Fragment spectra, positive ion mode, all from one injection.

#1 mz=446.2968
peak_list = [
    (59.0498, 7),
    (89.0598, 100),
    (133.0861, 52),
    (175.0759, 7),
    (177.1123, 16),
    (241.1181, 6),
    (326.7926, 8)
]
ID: Likely formula C19H40O10 ([M+NH4]+, ion C19H44NO10+). Likely class: Organooxygen compounds. Elutes at 2.8 min.
Fragment ions: 59.0498 C3H7O+ | 89.0598 C4H9O2+ | 133.0861 C6H13O3+ | 175.0759 C11H11O2+ | 177.1123 C8H17O4+
Possible structures for C19H40O10 [M+NH4]+ (probability): 30% nonaethylene glycol monomethyl ether, COCCOCCOCCOCCOCCOCCOCCOCCOCCO | 3% OCCOCCOCCCOCCOCCOCCOCCOCCOCCO (in silico) | 67% not listed

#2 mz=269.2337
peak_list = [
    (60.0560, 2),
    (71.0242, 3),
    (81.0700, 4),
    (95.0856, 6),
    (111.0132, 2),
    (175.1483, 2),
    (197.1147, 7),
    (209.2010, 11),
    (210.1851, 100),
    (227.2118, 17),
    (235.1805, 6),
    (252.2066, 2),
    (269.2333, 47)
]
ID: The ion is best explained as C14H29N4O+. Elutes at 3.7 min.
Fragment ions: 81.0700 C6H9+ | 95.0856 C7H11+ | 209.2010 C13H25N2+ loss of CH4N2O | 210.1851 C13H24NO+ loss of CH5N3 | 227.2118 C13H27N2O+ loss of CH2N2 | 269.2333 C14H29N4O+ (precursor)

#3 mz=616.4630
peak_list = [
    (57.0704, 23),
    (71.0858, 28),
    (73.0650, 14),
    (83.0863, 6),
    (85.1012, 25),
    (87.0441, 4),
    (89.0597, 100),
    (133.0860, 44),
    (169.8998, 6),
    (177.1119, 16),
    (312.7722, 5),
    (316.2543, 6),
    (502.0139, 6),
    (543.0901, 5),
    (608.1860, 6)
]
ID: Likely formula C30H62O11 ([M+NH4]+, ion C30H66NO11+). Elutes at 6.3 min.
Fragment ions: 57.0704 C4H9+ | 71.0858 C5H11+ | 73.0650 C4H9O+ | 83.0863 C6H11+ | 85.1012 C6H13+ | 87.0441 C4H7O2+ | 89.0597 C4H9O2+ | 133.0860 C6H13O3+ | 177.1119 C8H17O4+
Possible structures for C30H62O11 [M+NH4]+ (probability): 46% CCCCCCCCCCOCCOCCOCCOCCOCCOCCOCCOCCOCCOCCO | 54% not listed

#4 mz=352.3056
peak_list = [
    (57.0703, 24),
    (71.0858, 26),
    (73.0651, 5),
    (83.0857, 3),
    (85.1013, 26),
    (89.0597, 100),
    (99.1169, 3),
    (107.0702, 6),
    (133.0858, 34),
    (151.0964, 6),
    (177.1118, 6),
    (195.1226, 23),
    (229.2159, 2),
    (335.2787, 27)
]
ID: Likely formula C18H38O5 ([M+NH4]+, ion C18H42NO5+). Likely class: Organooxygen compounds. Elutes at 6.3 min.
Fragment ions: 57.0703 C4H9+ | 71.0858 C5H11+ | 73.0651 C4H9O+ | 85.1013 C6H13+ | 107.0702 C4H11O3+ | 151.0964 C6H15O4+ | 195.1226 C8H19O5+ | 335.2787 C18H39O5+ loss of NH3
Possible structures for C18H38O5 [M+NH4]+ (probability): 37% 2-[2-[2-(2-decoxyethoxy)ethoxy]ethoxy]ethanol, CCCCCCCCCCOCCOCCOCCOCCO | 5% 2-[2-[2-[2-(8-methylnonoxy)ethoxy]ethoxy]ethoxy]ethanol, CC(C)CCCCCCCOCCOCCOCCOCCO | 58% not listed

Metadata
Source given for the study: environmental samples
Acquired on: Q Exactive
Sample: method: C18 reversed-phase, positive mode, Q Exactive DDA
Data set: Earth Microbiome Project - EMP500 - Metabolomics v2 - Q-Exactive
